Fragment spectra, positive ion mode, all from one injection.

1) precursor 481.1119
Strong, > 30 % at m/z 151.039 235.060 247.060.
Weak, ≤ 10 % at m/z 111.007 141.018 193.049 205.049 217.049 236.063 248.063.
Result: The ion is C25H21O10+. Estimated probability 0.98. RT = 239 s.
Fragment ions: m/z 247.060 C13H11O5+; m/z 235.060 C12H11O5+; m/z 193.049 C10H9O4+; m/z 151.039 C8H7O3+; m/z 141.018 C6H5O4+

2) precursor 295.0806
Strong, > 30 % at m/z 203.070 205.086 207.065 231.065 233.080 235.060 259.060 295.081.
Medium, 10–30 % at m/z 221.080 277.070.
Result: The ion is C14H15O7+. Estimated probability 0.99. RT = 198 s.
Fragment ions: m/z 295.081 C14H15O7+ (precursor); m/z 277.070 C14H13O6+ (H2O lost); m/z 259.060 C14H11O5+ (2 H2O lost); m/z 235.060 C12H11O5+ (C2H4O2 lost); m/z 233.080 C13H13O4+ (CH2O3 lost); m/z 231.065 C13H11O4+ (CH2O2 + H2O lost); m/z 221.080 C12H13O4+ (C2H2O3 lost); m/z 207.065 C11H11O4+ (C3H4O3 lost); m/z 205.086 C12H13O3+ (C2H2O4 lost); m/z 203.070 C12H11O3+ (C2H4O4 lost)

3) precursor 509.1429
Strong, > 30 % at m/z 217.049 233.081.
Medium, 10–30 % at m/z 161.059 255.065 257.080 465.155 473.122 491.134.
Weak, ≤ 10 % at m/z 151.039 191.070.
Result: Ion formula probably C27H25O10+. Estimated probability 0.59. RT = 266 s.
Fragment ions: m/z 491.134 C27H23O9+ (H2O lost); m/z 473.122 C27H21O8+ (2 H2O lost); m/z 465.155 C26H25O8+ (CO2 lost); m/z 257.080 C15H13O4+; m/z 255.065 C15H11O4+; m/z 233.081 C13H13O4+; m/z 217.049 C12H9O4+; m/z 191.070 C11H11O3+; m/z 161.059 C10H9O2+; m/z 151.039 C8H7O3+

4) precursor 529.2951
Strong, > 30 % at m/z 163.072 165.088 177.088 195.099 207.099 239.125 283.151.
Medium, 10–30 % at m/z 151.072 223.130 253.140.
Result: Not annotated. RT = 230 s

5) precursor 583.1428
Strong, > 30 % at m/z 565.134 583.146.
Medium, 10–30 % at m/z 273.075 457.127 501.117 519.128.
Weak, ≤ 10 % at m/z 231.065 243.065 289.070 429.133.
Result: The ion is C29H27O13+. Estimated probability 0.95. RT = 264 s.
Fragment ions: m/z 583.146 C29H27O13+ (precursor); m/z 565.134 C29H25O12+ (H2O lost); m/z 519.128 C28H23O10+ (CH2O2 + H2O lost); m/z 501.117 C28H21O9+ (CH6O4 lost); m/z 457.127 C27H21O7+; m/z 429.133 C26H21O6+; m/z 289.070 C15H13O6+; m/z 273.075 C15H13O5+; m/z 243.065 C14H11O4+; m/z 231.065 C13H11O4+

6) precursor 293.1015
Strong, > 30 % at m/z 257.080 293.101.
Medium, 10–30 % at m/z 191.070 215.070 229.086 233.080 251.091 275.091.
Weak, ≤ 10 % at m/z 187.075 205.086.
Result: Likely formula C15H16O6 ([M+H]+, ion C15H17O6+). Estimated probability 0.98. RT = 209 s.
Fragment ions: m/z 293.101 C15H17O6+ (precursor); m/z 275.091 C15H15O5+ (H2O lost); m/z 257.080 C15H13O4+ (2 H2O lost); m/z 251.091 C13H15O5+ (C2H2O lost); m/z 233.080 C13H13O4+ (C2H4O2 lost); m/z 229.086 C14H13O3+ (CH2O2 + H2O lost); m/z 215.070 C13H11O3+ (C2H6O3 lost); m/z 205.086 C12H13O3+ (C3H4O3 lost); m/z 191.070 C11H11O3+; m/z 187.075 C12H11O2+

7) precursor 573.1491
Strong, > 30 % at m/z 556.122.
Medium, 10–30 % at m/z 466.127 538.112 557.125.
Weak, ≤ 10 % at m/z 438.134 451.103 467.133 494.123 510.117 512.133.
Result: Likely formula C30H21NO10 ([M+NH4]+, ion C30H25N2O10+). Estimated probability 0.96. RT = 245 s.
Fragment ions: m/z 556.122 C30H22NO10+ (NH3 lost); m/z 538.112 C30H20NO9+ (H2O + NH3 lost); m/z 512.133 C29H22NO8+ (CH3NO2 lost); m/z 510.117 C29H20NO8+ (CH5NO2 lost); m/z 494.123 C29H20NO7+ (CH5NO3 lost); m/z 466.127 C28H20NO6+; m/z 438.134 C27H20NO5+

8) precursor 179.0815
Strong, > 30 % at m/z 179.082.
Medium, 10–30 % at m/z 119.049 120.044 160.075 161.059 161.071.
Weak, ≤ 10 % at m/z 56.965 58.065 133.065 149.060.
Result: The ion is C9H11N2O2+. Estimated probability 1.00. RT = 181 s.
Fragment ions: m/z 179.082 C9H11N2O2+ (precursor); m/z 161.071 C9H9N2O+ (H2O lost); m/z 120.044 C7H6NO+ (C2H5NO lost); m/z 119.049 C8H7O+ (CH4N2O lost); m/z 58.065 C3H8N+

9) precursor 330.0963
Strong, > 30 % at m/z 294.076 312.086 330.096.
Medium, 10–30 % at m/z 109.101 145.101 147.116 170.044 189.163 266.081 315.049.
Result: Likely formula C17H15NO6 ([M+H]+, ion C17H16NO6+). Estimated probability 0.76. RT = 269 s.
Fragment ions: m/z 330.096 C17H16NO6+ (precursor); m/z 312.086 C17H14NO5+ (H2O lost); m/z 294.076 C17H12NO4+ (2 H2O lost); m/z 266.081 C16H12NO3+ (CH2O2 + H2O lost); m/z 170.044 C7H8NO4+; m/z 145.101 C11H13+

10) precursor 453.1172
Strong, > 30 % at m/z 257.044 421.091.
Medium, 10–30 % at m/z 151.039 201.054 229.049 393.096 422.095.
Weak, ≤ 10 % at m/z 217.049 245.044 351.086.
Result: Likely formula C24H20O9 ([M+H]+, ion C24H21O9+). Estimated probability 0.99. RT = 244 s.
Fragment ions: m/z 421.091 C23H17O8+ (CH4O lost); m/z 393.096 C22H17O7+ (C2H4O2 lost); m/z 351.086 C20H15O6+; m/z 257.044 C14H9O5+; m/z 245.044 C13H9O5+; m/z 229.049 C13H9O4+; m/z 217.049 C12H9O4+; m/z 201.054 C12H9O3+; m/z 151.039 C8H7O3+

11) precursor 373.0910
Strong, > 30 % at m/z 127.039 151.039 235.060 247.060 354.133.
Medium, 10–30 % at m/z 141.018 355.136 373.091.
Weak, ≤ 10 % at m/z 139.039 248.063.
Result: Likely formula C19H16O8 ([M+H]+, ion C19H17O8+). Estimated probability 0.98. RT = 271 s.
Fragment ions: m/z 373.091 C19H17O8+ (precursor); m/z 247.060 C13H11O5+; m/z 235.060 C12H11O5+; m/z 151.039 C8H7O3+; m/z 141.018 C6H5O4+; m/z 139.039 C7H7O3+; m/z 127.039 C6H7O3+

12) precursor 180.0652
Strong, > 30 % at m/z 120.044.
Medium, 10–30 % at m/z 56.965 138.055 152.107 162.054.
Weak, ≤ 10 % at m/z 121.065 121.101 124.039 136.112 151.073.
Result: Likely formula C9H9NO3 ([M+H]+, ion C9H10NO3+). Estimated probability 0.99. RT = 207 s.
Ranked candidates for C9H9NO3 [M+H]+: N-Acetylanthranilic acid, CC(=O)Nc1ccccc1C(=O)O 0.52; 1-(3-hydroxy-3H-2,1-benzoxazol-1-yl)ethanone, CC(=O)N1OC(O)c2ccccc21 0.07; not listed 0.41
Fragment ions: m/z 162.054 C9H8NO2+ (H2O lost); m/z 138.055 C7H8NO2+ (C2H2O lost); m/z 124.039 C6H6NO2+ (C3H4O lost); m/z 121.065 C8H9O+ (CHNO2 lost); m/z 120.044 C7H6NO+ (C2H4O2 lost)

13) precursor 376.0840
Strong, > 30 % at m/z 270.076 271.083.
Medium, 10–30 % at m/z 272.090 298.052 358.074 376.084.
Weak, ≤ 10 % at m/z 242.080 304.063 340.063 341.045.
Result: Likely formula C18H17NO6S ([M+H]+, ion C18H18NO6S+). Estimated probability 0.73. RT = 255 s.
Fragment ions: m/z 376.084 C18H18NO6S+ (precursor); m/z 358.074 C18H16NO5S+ (H2O lost); m/z 340.063 C18H14NO4S+ (2 H2O lost); m/z 304.063 C15H14NO4S+ (C3H4O2 lost); m/z 298.052 C16H12NO3S+ (C2H6O3 lost); m/z 272.090 C15H14NO4+; m/z 271.083 C15H13NO4+•; m/z 270.076 C15H12NO4+; m/z 242.080 C14H12NO3+

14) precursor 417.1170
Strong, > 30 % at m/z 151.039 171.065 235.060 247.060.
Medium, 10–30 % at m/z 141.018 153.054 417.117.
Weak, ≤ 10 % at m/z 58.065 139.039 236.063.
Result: Likely formula C21H20O9 ([M+H]+, ion C21H21O9+). Estimated probability 0.96. RT = 248 s.
Fragment ions: m/z 417.117 C21H21O9+ (precursor); m/z 247.060 C13H11O5+; m/z 235.060 C12H11O5+; m/z 171.065 C8H11O4+; m/z 153.054 C8H9O3+; m/z 151.039 C8H7O3+; m/z 141.018 C6H5O4+; m/z 139.039 C7H7O3+

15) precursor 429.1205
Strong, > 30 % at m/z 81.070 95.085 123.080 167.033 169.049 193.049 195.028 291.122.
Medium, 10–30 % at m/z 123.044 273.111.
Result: Likely formula C19H24O9S ([M+H]+, ion C19H25O9S+). Likely class: Macrolides and analogues. Estimated probability 0.98. RT = 193 s.
Fragment ions: m/z 291.122 C16H19O5+; m/z 273.111 C16H17O4+; m/z 195.028 C9H7O5+; m/z 193.049 C10H9O4+; m/z 169.049 C8H9O4+; m/z 167.033 C8H7O4+; m/z 123.080 C8H11O+; m/z 123.044 C7H7O2+; m/z 95.085 C7H11+; m/z 81.070 C6H9+

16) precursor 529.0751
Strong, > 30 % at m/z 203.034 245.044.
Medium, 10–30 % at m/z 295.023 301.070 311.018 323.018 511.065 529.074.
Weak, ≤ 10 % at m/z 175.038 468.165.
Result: The ion is C28H17O11+. Estimated probability 0.98. RT = 274 s.
Fragment ions: m/z 529.074 C28H17O11+ (precursor); m/z 511.065 C28H15O10+ (H2O lost); m/z 245.044 C13H9O5+; m/z 203.034 C11H7O4+; m/z 175.038 C10H7O3+

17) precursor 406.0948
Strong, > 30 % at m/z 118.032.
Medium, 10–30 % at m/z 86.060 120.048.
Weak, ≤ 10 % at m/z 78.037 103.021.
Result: Ion formula probably C19H20NO7S+. Estimated probability 0.68. RT = 217 s.
Fragment ions: m/z 120.048 C4H10NOS+; m/z 118.032 C4H8NOS+; m/z 103.021 C4H7OS+; m/z 86.060 C4H8NO+; m/z 78.037 C2H8NS+

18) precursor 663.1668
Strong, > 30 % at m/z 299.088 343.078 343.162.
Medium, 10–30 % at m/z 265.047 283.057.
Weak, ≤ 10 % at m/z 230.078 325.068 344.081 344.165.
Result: The ion is C32H32NaO14+. Estimated probability 0.98. RT = 256 s.
Fragment ions: m/z 343.078 C16H16NaO7+; m/z 325.068 C16H14NaO6+; m/z 299.088 C15H16NaO5+; m/z 283.057 C14H12NaO5+; m/z 265.047 C14H10NaO4+

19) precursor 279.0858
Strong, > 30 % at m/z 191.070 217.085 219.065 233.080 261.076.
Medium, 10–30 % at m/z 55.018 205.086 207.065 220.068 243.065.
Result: Likely formula C14H14O6 ([M+H]+, ion C14H15O6+). Estimated probability 0.82. RT = 222 s.
Fragment ions: m/z 261.076 C14H13O5+ (H2O lost); m/z 243.065 C14H11O4+ (2 H2O lost); m/z 233.080 C13H13O4+ (CH2O2 lost); m/z 219.065 C12H11O4+ (C2H4O2 lost); m/z 217.085 C13H13O3+ (CH2O3 lost); m/z 207.065 C11H11O4+ (C3H4O2 lost); m/z 205.086 C12H13O3+ (C2H2O3 lost); m/z 191.070 C11H11O3+ (C3H4O3 lost); m/z 55.018 C3H3O+

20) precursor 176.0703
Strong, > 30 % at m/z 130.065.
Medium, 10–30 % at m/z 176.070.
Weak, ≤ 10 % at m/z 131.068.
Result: Likely formula C10H9NO2 ([M+H]+, ion C10H10NO2+). Estimated probability 0.98. RT = 201 s.
Ranked candidates for C10H9NO2 [M+H]+: Indole-3-acetic acid, O=C(O)Cc1c[nH]c2ccccc12 0.36; not listed 0.64
Fragment ions: m/z 176.070 C10H10NO2+ (precursor); m/z 130.065 C9H8N+ (CH2O2 lost)

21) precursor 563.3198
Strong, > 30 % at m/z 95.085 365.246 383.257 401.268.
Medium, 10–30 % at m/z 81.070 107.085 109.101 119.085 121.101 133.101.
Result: Likely formula C31H46O9 ([M+H]+, ion C31H47O9+). Estimated probability 0.94. RT = 222 s.
Fragment ions: m/z 401.268 C25H37O4+; m/z 383.257 C25H35O3+; m/z 365.246 C25H33O2+; m/z 133.101 C10H13+; m/z 121.101 C9H13+; m/z 119.085 C9H11+; m/z 109.101 C8H13+; m/z 107.085 C8H11+; m/z 95.085 C7H11+; m/z 81.070 C6H9+

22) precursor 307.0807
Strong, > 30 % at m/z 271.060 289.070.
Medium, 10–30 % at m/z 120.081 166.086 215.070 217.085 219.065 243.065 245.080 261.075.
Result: Formula only (level 4): ion C15H15O7+; adduct uncertain. RT = 248 s.
Fragment ions: m/z 289.070 C15H13O6+ (H2O lost); m/z 271.060 C15H11O5+ (2 H2O lost); m/z 261.075 C14H13O5+ (CH2O2 lost); m/z 245.080 C14H13O4+ (CH2O3 lost); m/z 243.065 C14H11O4+ (CH2O2 + H2O lost); m/z 219.065 C12H11O4+ (C3H4O3 lost); m/z 217.085 C13H13O3+ (C2H2O4 lost); m/z 215.070 C13H11O3+ (C2H4O4 lost)

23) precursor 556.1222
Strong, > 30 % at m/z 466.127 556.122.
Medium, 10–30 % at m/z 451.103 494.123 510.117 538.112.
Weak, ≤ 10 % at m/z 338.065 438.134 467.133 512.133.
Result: Likely formula C30H21NO10 ([M+H]+, ion C30H22NO10+). Estimated probability 0.98. RT = 245 s.
Fragment ions: m/z 556.122 C30H22NO10+ (precursor); m/z 538.112 C30H20NO9+ (H2O lost); m/z 512.133 C29H22NO8+ (CO2 lost); m/z 510.117 C29H20NO8+ (CH2O2 lost); m/z 494.123 C29H20NO7+ (CH2O3 lost); m/z 466.127 C28H20NO6+ (C2H2O4 lost); m/z 451.103 C27H17NO6+•; m/z 338.065 C18H12NO6+

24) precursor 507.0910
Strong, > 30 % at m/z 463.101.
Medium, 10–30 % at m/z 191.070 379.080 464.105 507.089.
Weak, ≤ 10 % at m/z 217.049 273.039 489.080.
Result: Ion formula probably C26H19O11+. Estimated probability 0.68. RT = 252 s.
Fragment ions: m/z 507.089 C26H19O11+ (precursor); m/z 489.080 C26H17O10+ (H2O lost); m/z 463.101 C25H19O9+ (CO2 lost); m/z 379.080 C21H15O7+; m/z 191.070 C11H11O3+

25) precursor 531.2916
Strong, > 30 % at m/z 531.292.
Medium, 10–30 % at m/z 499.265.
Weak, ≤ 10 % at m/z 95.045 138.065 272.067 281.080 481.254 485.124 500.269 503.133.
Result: Likely formula C28H44O8 ([M+Na]+, ion C28H44NaO8+). Estimated probability 0.96. RT = 253 s.
Fragment ions: m/z 531.292 C28H44NaO8+ (precursor); m/z 499.265 C27H40NaO7+ (CH4O lost); m/z 281.080 C17H13O4+

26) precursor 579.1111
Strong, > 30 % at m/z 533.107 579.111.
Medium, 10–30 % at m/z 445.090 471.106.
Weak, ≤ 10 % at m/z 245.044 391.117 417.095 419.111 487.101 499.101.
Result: Likely formula C29H22O13 ([M+H]+, ion C29H23O13+). Estimated probability 0.97. RT = 255 s.
Fragment ions: m/z 579.111 C29H23O13+ (precursor); m/z 533.107 C28H21O11+ (CH2O2 lost); m/z 499.101 C28H19O9+ (CH4O4 lost); m/z 487.101 C27H19O9+ (C2H4O4 lost); m/z 471.106 C27H19O8+; m/z 445.090 C25H17O8+; m/z 419.111 C24H19O7+; m/z 417.095 C24H17O7+; m/z 391.117 C23H19O6+; m/z 245.044 C13H9O5+

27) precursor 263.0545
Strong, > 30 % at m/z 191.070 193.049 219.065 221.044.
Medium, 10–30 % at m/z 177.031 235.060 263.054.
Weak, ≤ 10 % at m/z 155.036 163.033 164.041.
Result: The ion is C13H11O6+. Estimated probability 0.99. RT = 180 s.
Fragment ions: m/z 263.054 C13H11O6+ (precursor); m/z 235.060 C12H11O5+ (CO lost); m/z 221.044 C11H9O5+ (C2H2O lost); m/z 219.065 C12H11O4+ (CO2 lost); m/z 193.049 C10H9O4+ (C3H2O2 lost); m/z 191.070 C11H11O3+ (C2O3 lost)

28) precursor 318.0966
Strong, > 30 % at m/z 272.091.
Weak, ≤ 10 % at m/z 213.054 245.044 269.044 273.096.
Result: The ion is C16H16NO6+. Estimated probability 1.00. RT = 250 s.
Fragment ions: m/z 272.091 C15H14NO4+ (CH2O2 lost); m/z 269.044 C15H9O5+ (CH7NO lost); m/z 213.054 C13H9O3+

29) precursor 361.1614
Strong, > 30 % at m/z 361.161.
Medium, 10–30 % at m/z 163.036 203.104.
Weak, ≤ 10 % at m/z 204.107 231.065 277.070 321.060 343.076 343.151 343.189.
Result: Likely formula C18H26O6 ([M+Na]+, ion C18H26NaO6+). Estimated probability 0.95. RT = 225 s.
Fragment ions: m/z 361.161 C18H26NaO6+ (precursor); m/z 343.151 C18H24NaO5+ (H2O lost); m/z 203.104 C11H16NaO2+; m/z 163.036 C7H8NaO3+

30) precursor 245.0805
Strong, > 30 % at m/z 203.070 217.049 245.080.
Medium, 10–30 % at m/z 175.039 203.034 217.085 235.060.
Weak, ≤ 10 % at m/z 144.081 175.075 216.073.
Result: The ion is C14H13O4+. Estimated probability 1.00. RT = 217 s.
Fragment ions: m/z 245.080 C14H13O4+ (precursor); m/z 217.085 C13H13O3+ (CO lost); m/z 217.049 C12H9O4+ (C2H4 lost); m/z 203.070 C12H11O3+ (C2H2O lost); m/z 203.034 C11H7O4+ (C3H6 lost); m/z 175.075 C11H11O2+ (C3H2O2 lost); m/z 175.039 C10H7O3+ (C4H6O lost)

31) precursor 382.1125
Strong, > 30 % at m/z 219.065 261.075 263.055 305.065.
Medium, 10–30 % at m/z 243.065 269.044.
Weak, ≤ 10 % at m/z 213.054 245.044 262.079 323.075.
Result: Likely formula C17H16O9 ([M+NH4]+, ion C17H20NO9+). Estimated probability 0.93. RT = 214 s.
Fragment ions: m/z 323.075 C15H15O8+ (C2H5NO lost); m/z 305.065 C15H13O7+ (C2H7NO2 lost); m/z 269.044 C15H9O5+; m/z 263.055 C13H11O6+; m/z 261.075 C14H13O5+; m/z 245.044 C13H9O5+; m/z 243.065 C14H11O4+; m/z 219.065 C12H11O4+; m/z 213.054 C13H9O3+

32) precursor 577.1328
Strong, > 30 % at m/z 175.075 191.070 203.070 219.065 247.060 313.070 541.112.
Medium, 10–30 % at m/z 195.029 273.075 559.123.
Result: Likely formula C30H24O12 ([M+H]+, ion C30H25O12+). Estimated probability 0.94. RT = 262 s.
Fragment ions: m/z 559.123 C30H23O11+ (H2O lost); m/z 541.112 C30H21O10+ (2 H2O lost); m/z 313.070 C17H13O6+; m/z 273.075 C15H13O5+; m/z 247.060 C13H11O5+; m/z 219.065 C12H11O4+; m/z 203.070 C12H11O3+; m/z 195.029 C9H7O5+; m/z 191.070 C11H11O3+; m/z 175.075 C11H11O2+

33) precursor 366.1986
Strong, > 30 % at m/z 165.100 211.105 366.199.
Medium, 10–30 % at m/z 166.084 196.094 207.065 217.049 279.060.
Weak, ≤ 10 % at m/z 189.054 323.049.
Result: Likely formula C16H29N3O5 ([M+Na]+, ion C16H29N3NaO5+). Estimated probability 0.99. RT = 177 s.
Ranked candidates for C16H29N3O5 [M+Na]+: CC(=O)NCCCCC(NC(=O)C(CC(C)C)NC(C)=O)C(=O)O (in silico) 0.11; CCC(C)C(NC(C)=O)C(=O)NC(CCCCNC(C)=O)C(=O)O (in silico) 0.05; not listed 0.84
Fragment ions: m/z 366.199 C16H29N3NaO5+ (precursor); m/z 211.105 C8H16N2NaO3+; m/z 196.094 C8H15NNaO3+; m/z 189.054 C11H9O3+; m/z 166.084 C7H13NNaO2+; m/z 165.100 C7H14N2NaO+

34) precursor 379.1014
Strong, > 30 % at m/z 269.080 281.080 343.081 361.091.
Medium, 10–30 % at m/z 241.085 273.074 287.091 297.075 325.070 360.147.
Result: Likely formula C18H18O9 ([M+H]+, ion C18H19O9+). Estimated probability 0.94. RT = 221 s.
Ranked candidates for C18H18O9 [M+H]+: Alternatain C, COc1cc(O)c2c(c1)C1=CC3OC(O)(C(=O)O)CC3(O)CC1(C)OC2=O 0.38; not listed 0.62
Fragment ions: m/z 361.091 C18H17O8+ (H2O lost); m/z 343.081 C18H15O7+ (2 H2O lost); m/z 325.070 C18H13O6+ (3 H2O lost); m/z 297.075 C17H13O5+ (CH6O4 lost); m/z 287.091 C16H15O5+ (C2H4O4 lost); m/z 281.080 C17H13O4+ (CH6O5 lost); m/z 273.074 C15H13O5+; m/z 269.080 C16H13O4+; m/z 241.085 C15H13O3+

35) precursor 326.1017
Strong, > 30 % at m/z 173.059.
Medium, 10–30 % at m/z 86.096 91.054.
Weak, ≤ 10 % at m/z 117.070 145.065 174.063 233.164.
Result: The ion is C18H16NO5+. Estimated probability 1.00. RT = 259 s.
Fragment ions: m/z 173.059 C11H9O2+; m/z 145.065 C10H9O+; m/z 117.070 C9H9+; m/z 91.054 C7H7+

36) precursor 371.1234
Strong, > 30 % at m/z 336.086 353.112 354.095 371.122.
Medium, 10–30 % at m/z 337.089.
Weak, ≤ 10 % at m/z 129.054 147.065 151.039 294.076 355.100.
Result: The ion is C19H19N2O6+. Estimated probability 0.97. RT = 264 s.
Fragment ions: m/z 371.122 C19H19N2O6+ (precursor); m/z 353.112 C19H17N2O5+ (H2O lost); m/z 336.086 C19H14NO5+ (H2O + NH3 lost); m/z 294.076 C17H12NO4+ (C2H7NO2 lost); m/z 151.039 C8H7O3+; m/z 147.065 C6H11O4+

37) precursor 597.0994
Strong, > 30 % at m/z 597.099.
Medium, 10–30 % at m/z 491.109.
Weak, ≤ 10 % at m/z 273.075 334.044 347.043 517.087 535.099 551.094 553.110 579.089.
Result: Likely formula C30H22O12 ([M+Na]+, ion C30H22NaO12+). Estimated probability 0.99. RT = 250 s.
Fragment ions: m/z 597.099 C30H22NaO12+ (precursor); m/z 579.089 C30H20NaO11+ (H2O lost); m/z 553.110 C29H22NaO10+ (CO2 lost); m/z 551.094 C29H20NaO10+ (CH2O2 lost); m/z 535.099 C29H20NaO9+ (CH2O3 lost); m/z 517.087 C29H18NaO8+ (CH4O4 lost); m/z 491.109 C28H20NaO7+; m/z 334.044 C17H11NaO6+•; m/z 273.075 C15H13O5+

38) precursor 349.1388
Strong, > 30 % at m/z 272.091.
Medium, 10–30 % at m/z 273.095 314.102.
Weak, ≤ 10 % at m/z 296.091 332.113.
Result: Ion formula probably C17H21N2O6+. Estimated probability 0.68. RT = 259 s.
Fragment ions: m/z 332.113 C17H18NO6+ (NH3 lost); m/z 314.102 C17H16NO5+ (H2O + NH3 lost); m/z 296.091 C17H14NO4+ (2 H2O + NH3 lost); m/z 272.091 C15H14NO4+ (C2H7NO2 lost)

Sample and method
Organism or sample type: Alternaria
MS platform: Q Exactive
Material: fungal culture extract
Extract: ethyl acetate
Method: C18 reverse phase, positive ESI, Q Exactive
Time: 3 weeks
Study: Chemical and Genetic Fungal Diversity
